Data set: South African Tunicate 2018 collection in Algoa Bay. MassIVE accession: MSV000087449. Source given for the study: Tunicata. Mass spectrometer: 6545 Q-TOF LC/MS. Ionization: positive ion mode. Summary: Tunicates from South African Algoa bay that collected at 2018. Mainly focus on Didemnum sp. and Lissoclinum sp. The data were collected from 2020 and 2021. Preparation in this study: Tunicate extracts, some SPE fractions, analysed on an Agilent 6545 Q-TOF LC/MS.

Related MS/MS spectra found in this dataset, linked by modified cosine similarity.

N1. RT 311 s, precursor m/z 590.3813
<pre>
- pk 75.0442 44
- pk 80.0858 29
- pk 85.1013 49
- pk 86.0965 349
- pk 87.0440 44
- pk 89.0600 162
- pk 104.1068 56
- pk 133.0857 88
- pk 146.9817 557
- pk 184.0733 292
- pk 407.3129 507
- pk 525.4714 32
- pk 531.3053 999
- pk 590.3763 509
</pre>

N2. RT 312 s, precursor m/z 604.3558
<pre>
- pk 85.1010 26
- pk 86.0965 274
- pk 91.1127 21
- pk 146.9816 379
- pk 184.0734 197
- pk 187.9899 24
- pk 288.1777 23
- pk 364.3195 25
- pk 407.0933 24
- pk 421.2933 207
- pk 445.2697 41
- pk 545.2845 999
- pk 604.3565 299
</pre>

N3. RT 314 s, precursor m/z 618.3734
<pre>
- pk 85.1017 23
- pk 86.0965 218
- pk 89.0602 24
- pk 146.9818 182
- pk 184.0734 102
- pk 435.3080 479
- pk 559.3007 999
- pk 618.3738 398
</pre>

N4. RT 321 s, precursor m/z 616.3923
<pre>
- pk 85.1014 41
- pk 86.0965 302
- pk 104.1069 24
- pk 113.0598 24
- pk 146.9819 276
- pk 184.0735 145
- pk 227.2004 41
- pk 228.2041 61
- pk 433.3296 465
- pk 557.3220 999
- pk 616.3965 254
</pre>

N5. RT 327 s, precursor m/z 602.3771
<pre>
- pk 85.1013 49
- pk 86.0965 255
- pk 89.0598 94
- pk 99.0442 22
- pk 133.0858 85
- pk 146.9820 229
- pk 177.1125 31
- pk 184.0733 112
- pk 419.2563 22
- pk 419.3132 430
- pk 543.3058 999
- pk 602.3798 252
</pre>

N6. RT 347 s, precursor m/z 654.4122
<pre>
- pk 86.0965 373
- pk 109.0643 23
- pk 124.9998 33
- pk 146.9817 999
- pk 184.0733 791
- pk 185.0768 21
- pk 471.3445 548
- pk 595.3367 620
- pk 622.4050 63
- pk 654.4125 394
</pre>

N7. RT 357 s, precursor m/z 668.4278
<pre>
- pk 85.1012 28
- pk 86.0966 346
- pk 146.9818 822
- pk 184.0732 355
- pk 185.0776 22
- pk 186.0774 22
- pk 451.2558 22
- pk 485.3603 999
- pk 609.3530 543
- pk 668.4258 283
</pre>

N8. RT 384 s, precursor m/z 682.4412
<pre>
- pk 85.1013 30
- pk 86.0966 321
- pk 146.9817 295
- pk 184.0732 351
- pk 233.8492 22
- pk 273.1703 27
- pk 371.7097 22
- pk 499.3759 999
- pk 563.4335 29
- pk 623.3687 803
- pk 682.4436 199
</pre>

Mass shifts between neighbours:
N6 to N7: +14.0156, +CH2
N7 to N8: +14.0134, +CH2
N4 to N8: +66.0488, +C5H6
N4 to N3: +1.9811, +O -CH2
N5 to N3: +15.9963, +O
N1 to N3: +27.9921, +CO
N2 to N3: +14.0176, +CH2

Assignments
N7: C34H64NNaO8P+; most likely C34H64NO8P as [M+Na]+. No structure assigned.
N6: Ion formula probably C33H62NNaO8P+.
N8: C35H66NNaO8P+; most likely C35H66NO8P as [M+Na]+. No structure assigned.
N4: C30H60NNaO8P+; most likely C30H60NO8P as [M+Na]+. No structure assigned. Class: Glycerophospholipids.
N3: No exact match. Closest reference: PC 21:1;O2 ([M+Na]+ 632.3534), shifted by -13.9793 (+H2 -O). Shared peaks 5, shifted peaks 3. That gives C29H58NO9P ([M+Na]+). Suggests a carbonyl reduced to CH2. The formula is firmer than the structure.
N5: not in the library; C29H58NO8P as [M+Na]+, related to N3 by -O.
N1: analog of N3 with -CO: C28H58NO8P as [M+Na]+ (level 3).
N2: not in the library; C28H56NO9P as [M+Na]+, related to N3 by -CH2.
